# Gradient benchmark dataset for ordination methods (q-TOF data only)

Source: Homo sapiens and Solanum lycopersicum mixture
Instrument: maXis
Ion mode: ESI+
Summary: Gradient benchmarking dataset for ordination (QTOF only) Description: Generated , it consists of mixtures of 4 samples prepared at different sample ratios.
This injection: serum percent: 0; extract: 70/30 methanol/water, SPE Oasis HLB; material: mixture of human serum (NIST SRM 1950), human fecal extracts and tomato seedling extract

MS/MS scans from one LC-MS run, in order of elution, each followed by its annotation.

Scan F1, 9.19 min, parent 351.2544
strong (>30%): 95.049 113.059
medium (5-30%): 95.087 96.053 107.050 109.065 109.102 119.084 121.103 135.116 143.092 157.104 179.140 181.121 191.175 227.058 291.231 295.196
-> The ion is C21H35O4+. Estimated probability 0.96.
Structure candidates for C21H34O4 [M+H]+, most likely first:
- COC(=O)C=C(C)CCC1C(C=O)CCC2C(C)(C)C(O)CCC12C, p=0.15
- something else, p=0.85
Peaks:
- 95.049 = C6H7O+
- 107.050 = C7H7O+
- 109.065 = C7H9O+
- 109.102 = C8H13+
- 113.059 = C6H9O2+
- 135.116 = C10H15+
- 291.231 = C19H31O2+

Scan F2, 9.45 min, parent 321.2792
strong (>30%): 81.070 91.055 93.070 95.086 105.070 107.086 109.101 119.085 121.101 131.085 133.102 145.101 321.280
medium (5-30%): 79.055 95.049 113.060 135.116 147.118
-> The ion is C21H37O2+. Estimated probability 1.00.
Peaks:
- 79.055 = C6H7+
- 81.070 = C6H9+
- 91.055 = C7H7+
- 93.070 = C7H9+
- 95.049 = C6H7O+
- 95.086 = C7H11+
- 105.070 = C8H9+
- 107.086 = C8H11+
- 109.101 = C8H13+
- 113.060 = C6H9O2+
- 121.101 = C9H13+
- 131.085 = C10H11+
- 133.102 = C10H13+
- 135.116 = C10H15+
- 145.101 = C11H13+
- 147.118 = C11H15+
- 321.280 = C21H37O2+ precursor

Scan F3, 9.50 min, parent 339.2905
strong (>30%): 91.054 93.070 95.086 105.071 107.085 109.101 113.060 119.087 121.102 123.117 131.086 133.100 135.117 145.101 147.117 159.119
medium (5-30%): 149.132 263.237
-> The ion is C21H39O3+. Estimated probability 1.00.
Peaks:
- 91.054 = C7H7+
- 93.070 = C7H9+
- 95.086 = C7H11+
- 105.071 = C8H9+
- 107.085 = C8H11+
- 109.101 = C8H13+
- 113.060 = C6H9O2+
- 119.087 = C9H11+
- 121.102 = C9H13+
- 123.117 = C9H15+
- 131.086 = C10H11+
- 133.100 = C10H13+
- 135.117 = C10H15+
- 145.101 = C11H13+
- 147.117 = C11H15+
- 149.132 = C11H17+
- 263.237 = C18H31O+

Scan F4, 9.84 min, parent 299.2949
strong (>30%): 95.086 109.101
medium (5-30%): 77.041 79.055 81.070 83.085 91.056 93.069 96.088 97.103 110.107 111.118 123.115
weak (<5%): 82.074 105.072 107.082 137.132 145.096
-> The ion is C19H39O2+. This ion alone may not settle the call. Estimated probability 0.93.
Peaks:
- 79.055 = C6H7+
- 81.070 = C6H9+
- 83.085 = C6H11+
- 95.086 = C7H11+
- 109.101 = C8H13+

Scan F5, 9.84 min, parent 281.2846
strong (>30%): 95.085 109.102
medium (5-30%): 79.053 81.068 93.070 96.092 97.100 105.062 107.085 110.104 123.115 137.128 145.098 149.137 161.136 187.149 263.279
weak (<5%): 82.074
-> The ion is C19H37O+. This ion alone may not settle the call. Estimated probability 0.95.
Peaks:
- 93.070 = C7H9+
- 95.085 = C7H11+
- 109.102 = C8H13+

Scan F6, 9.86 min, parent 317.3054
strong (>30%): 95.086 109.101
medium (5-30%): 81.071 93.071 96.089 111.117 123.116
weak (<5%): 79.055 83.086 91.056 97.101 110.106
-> C19H41O3+; most likely C19H40O3 as [M+H]+. No structure assigned. Class: Fatty Acyls. Estimated probability 0.99.
Peaks:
- 79.055 = C6H7+
- 83.086 = C6H11+
- 93.071 = C7H9+
- 95.086 = C7H11+
- 97.101 = C7H13+
- 109.101 = C8H13+
- 111.117 = C8H15+

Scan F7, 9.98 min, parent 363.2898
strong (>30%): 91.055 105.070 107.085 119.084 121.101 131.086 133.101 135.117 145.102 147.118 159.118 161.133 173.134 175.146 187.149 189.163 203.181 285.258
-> The ion is C23H39O3+. Estimated probability 0.98.
Peaks:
- 91.055 = C7H7+
- 105.070 = C8H9+
- 107.085 = C8H11+
- 121.101 = C9H13+
- 131.086 = C10H11+
- 133.101 = C10H13+
- 135.117 = C10H15+
- 145.102 = C11H13+
- 147.118 = C11H15+
- 159.118 = C12H15+
- 161.133 = C12H17+
- 187.149 = C14H19+
- 189.163 = C14H21+
- 285.258 = C21H33+

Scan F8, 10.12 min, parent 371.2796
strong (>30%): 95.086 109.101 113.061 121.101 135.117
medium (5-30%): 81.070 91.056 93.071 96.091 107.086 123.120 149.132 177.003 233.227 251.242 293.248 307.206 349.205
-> The ion is C21H39O5+. Estimated probability 0.90.
Peaks:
- 81.070 = C6H9+
- 95.086 = C7H11+
- 107.086 = C8H11+
- 109.101 = C8H13+
- 121.101 = C9H13+
- 135.117 = C10H15+
- 149.132 = C11H17+
- 233.227 = C17H29+
- 293.248 = C19H33O2+

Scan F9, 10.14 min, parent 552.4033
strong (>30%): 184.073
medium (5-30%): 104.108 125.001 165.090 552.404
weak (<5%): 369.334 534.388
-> lysophosphatidylcholine; LPC 20:0; C28H58NO7P; [M+H]+.
Peaks:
- 125.001 = C2H6O4P+
- 165.090 = C10H13O2+
- 184.073 = C5H15NO4P+
- 552.404 = C28H59NO7P+ precursor

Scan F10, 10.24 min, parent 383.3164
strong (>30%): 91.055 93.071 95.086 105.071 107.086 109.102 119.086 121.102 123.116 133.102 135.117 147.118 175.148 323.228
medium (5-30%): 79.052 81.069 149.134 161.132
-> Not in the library, but it fragments like MG 18:3 offset by +30.0470 = +C2H6. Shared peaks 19, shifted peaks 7. Formula C23H42O4, [M+H]+. The scaffold is a hypothesis.
Peaks:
- 81.069 = C6H9+
- 91.055 = C7H7+
- 93.071 = C7H9+
- 95.086 = C7H11+
- 105.071 = C8H9+
- 107.086 = C8H11+
- 109.102 = C8H13+
- 119.086 = C9H11+
- 121.102 = C9H13+
- 123.116 = C9H15+
- 133.102 = C10H13+
- 135.117 = C10H15+
- 147.118 = C11H15+
- 149.134 = C11H17+
- 161.132 = C12H17+
- 175.148 = C13H19+

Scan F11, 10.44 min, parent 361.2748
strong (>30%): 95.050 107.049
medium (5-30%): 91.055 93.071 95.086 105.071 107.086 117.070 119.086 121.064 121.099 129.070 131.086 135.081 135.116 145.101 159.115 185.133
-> The ion is C23H37O3+. Estimated probability 0.99.
Peaks:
- 91.055 = C7H7+
- 93.071 = C7H9+
- 95.050 = C6H7O+
- 95.086 = C7H11+
- 105.071 = C8H9+
- 107.049 = C7H7O+
- 107.086 = C8H11+
- 117.070 = C9H9+
- 119.086 = C9H11+
- 121.064 = C8H9O+
- 129.070 = C10H9+
- 131.086 = C10H11+
- 135.081 = C9H11O+
- 135.116 = C10H15+
- 145.101 = C11H13+
- 185.133 = C14H17+

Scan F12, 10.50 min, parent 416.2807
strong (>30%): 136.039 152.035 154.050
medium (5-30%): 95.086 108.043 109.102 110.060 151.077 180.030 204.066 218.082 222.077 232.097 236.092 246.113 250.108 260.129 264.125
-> C25H38NO4+; most likely C25H37NO4 as [M+H]+. No structure assigned. Class: Benzene and substituted derivatives. Estimated probability 0.94.
Peaks:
- 95.086 = C7H11+
- 109.102 = C8H13+
- 110.060 = C6H8NO+
- 136.039 = C7H6NO2+
- 152.035 = C7H6NO3+
- 154.050 = C7H8NO3+
- 180.030 = C8H6NO4+
- 204.066 = C11H10NO3+
- 218.082 = C12H12NO3+
- 222.077 = C11H12NO4+
- 232.097 = C13H14NO3+
- 236.092 = C12H14NO4+
- 246.113 = C14H16NO3+
- 250.108 = C13H16NO4+
- 260.129 = C15H18NO3+

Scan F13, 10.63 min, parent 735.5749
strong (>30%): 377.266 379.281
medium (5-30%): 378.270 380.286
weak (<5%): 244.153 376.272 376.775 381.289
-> The ion is C42H80NaO8+. Estimated probability 0.91.
Peaks:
- 377.266 = C21H38NaO4+
- 379.281 = C21H40NaO4+

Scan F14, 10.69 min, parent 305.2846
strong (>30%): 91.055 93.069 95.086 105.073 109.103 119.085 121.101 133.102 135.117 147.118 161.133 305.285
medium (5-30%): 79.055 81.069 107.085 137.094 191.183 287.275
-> The ion is C21H37O+. This ion alone may not settle the call. Estimated probability 0.95.
Peaks:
- 79.055 = C6H7+
- 81.069 = C6H9+
- 91.055 = C7H7+
- 95.086 = C7H11+
- 119.085 = C9H11+
- 121.101 = C9H13+
- 133.102 = C10H13+
- 135.117 = C10H15+
- 161.133 = C12H17+
- 287.275 = C21H35+
- 305.285 = C21H37O+ precursor

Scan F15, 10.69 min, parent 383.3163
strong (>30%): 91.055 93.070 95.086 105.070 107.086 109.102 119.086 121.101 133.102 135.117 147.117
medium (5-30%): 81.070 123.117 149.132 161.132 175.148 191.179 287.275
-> C23H43O4+; most likely C23H42O4 as [M+H]+. No structure assigned. Estimated probability 0.96.
Peaks:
- 81.070 = C6H9+
- 91.055 = C7H7+
- 93.070 = C7H9+
- 95.086 = C7H11+
- 105.070 = C8H9+
- 107.086 = C8H11+
- 109.102 = C8H13+
- 119.086 = C9H11+
- 121.101 = C9H13+
- 123.117 = C9H15+
- 133.102 = C10H13+
- 135.117 = C10H15+
- 147.117 = C11H15+
- 149.132 = C11H17+
- 161.132 = C12H17+
- 175.148 = C13H19+
- 191.179 = C14H23+
- 287.275 = C21H35+

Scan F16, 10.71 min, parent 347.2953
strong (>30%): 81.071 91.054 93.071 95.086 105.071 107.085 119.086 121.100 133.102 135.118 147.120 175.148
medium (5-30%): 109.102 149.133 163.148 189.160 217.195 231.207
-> The ion is C23H39O2+. This ion alone may not settle the call. Estimated probability 0.98.
Peaks:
- 81.071 = C6H9+
- 91.054 = C7H7+
- 95.086 = C7H11+
- 105.071 = C8H9+
- 107.085 = C8H11+
- 119.086 = C9H11+
- 121.100 = C9H13+
- 133.102 = C10H13+
- 135.118 = C10H15+
- 149.133 = C11H17+
- 163.148 = C12H19+
- 175.148 = C13H19+
- 217.195 = C16H25+

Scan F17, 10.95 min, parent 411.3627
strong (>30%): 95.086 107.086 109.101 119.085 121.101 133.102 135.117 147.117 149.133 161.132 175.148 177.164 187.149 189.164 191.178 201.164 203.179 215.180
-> C29H47O+; most likely C29H46O as [M+H]+. No structure assigned. Class: Prenol lipids. Estimated probability 0.83.
Structure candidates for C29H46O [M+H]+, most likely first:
- CC1(C)CCC2CCC3(C)C(=CCC4C5(C)CCC(=O)C(C)(C)C5CCC43C)C2C1, p=0.26
- CC1CCC2(C)CCC3(C)C(=CCC4C5(C)CCC(=O)C(C)C5CCC43C)C2C1C, p=0.03
- something else, p=0.71
Peaks:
- 95.086 = C7H11+
- 107.086 = C8H11+
- 109.101 = C8H13+
- 119.085 = C9H11+
- 121.101 = C9H13+
- 133.102 = C10H13+
- 135.117 = C10H15+
- 147.117 = C11H15+
- 149.133 = C11H17+
- 161.132 = C12H17+
- 175.148 = C13H19+
- 177.164 = C13H21+
- 187.149 = C14H19+
- 189.164 = C14H21+
- 201.164 = C15H21+
- 203.179 = C15H23+
- 215.180 = C16H23+

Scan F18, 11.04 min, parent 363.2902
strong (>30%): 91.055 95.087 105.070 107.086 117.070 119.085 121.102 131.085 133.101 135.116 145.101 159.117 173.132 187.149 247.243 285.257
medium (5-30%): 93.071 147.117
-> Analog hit: [12-hydroxy-6-(hydroxymethyl)-10-methyl-2-(4-methylpent-3-enyl)dodeca-2,6,10-trienyl] acetate | CC(=O)OCC(=CCCC(=CCCC(C)=CCO)CO)CCC=C(C)C | [M+H-H2O]+ | delta +16.0313 | +CH4. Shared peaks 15, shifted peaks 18. That gives C23H39O3+. The link is tentative.
Peaks:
- 91.055 = C7H7+
- 95.087 = C7H11+
- 105.070 = C8H9+
- 107.086 = C8H11+
- 117.070 = C9H9+
- 119.085 = C9H11+
- 121.102 = C9H13+
- 131.085 = C10H11+
- 133.101 = C10H13+
- 145.101 = C11H13+
- 147.117 = C11H15+
- 159.117 = C12H15+
- 173.132 = C13H17+
- 187.149 = C14H19+
- 285.257 = C21H33+

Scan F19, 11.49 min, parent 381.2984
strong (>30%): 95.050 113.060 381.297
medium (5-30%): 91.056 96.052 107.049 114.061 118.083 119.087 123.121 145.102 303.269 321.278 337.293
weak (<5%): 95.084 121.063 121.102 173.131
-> C21H42NaO4+; most likely C21H42O4 as [M+Na]+. No structure assigned. Class: Fatty Acyls. This ion alone may not settle the call. Estimated probability 0.93.
Peaks:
- 95.050 = C6H7O+
- 107.049 = C7H7O+
- 113.060 = C6H9O2+
- 121.102 = C9H13+
- 145.102 = C11H13+
- 303.269 = C21H35O+
- 321.278 = C19H38NaO2+
- 381.297 = C21H42NaO4+ precursor

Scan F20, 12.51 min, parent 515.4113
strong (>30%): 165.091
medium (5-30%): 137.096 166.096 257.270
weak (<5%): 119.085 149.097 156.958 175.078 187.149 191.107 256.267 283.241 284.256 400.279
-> The ion is C33H55O4+. Estimated probability 0.95.
Peaks:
- 137.096 = C9H13O+
- 165.091 = C10H13O2+
- 187.149 = C14H19+

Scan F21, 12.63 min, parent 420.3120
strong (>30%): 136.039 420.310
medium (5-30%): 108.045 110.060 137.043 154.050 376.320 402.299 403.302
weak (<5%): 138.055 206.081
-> The ion is C25H42NO4+. Class: Benzene and substituted derivatives. Estimated probability 1.00.
Peaks:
- 108.045 = C6H6NO+
- 110.060 = C6H8NO+
- 136.039 = C7H6NO2+
- 154.050 = C7H8NO3+
- 376.320 = C24H42NO2+
- 420.310 = C25H42NO4+ precursor

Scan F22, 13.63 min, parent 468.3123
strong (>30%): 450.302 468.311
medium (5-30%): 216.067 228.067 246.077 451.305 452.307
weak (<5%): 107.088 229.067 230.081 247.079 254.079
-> The ion is C29H42NO4+. Estimated probability 0.92.
Peaks:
- 216.067 = C12H10NO3+
- 228.067 = C13H10NO3+
- 246.077 = C13H12NO4+
- 450.302 = C29H40NO3+
- 468.311 = C29H42NO4+ precursor

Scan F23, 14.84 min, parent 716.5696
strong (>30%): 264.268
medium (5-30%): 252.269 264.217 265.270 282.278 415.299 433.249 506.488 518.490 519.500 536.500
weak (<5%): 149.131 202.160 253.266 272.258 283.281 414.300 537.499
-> C40H78NO9+; most likely C40H77NO9 as [M+H]+. No structure assigned. Estimated probability 0.95.
Peaks:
- 252.269 = C17H34N+
- 264.217 = C13H30NO4+
- 264.268 = C18H34N+
- 272.258 = C16H34NO2+
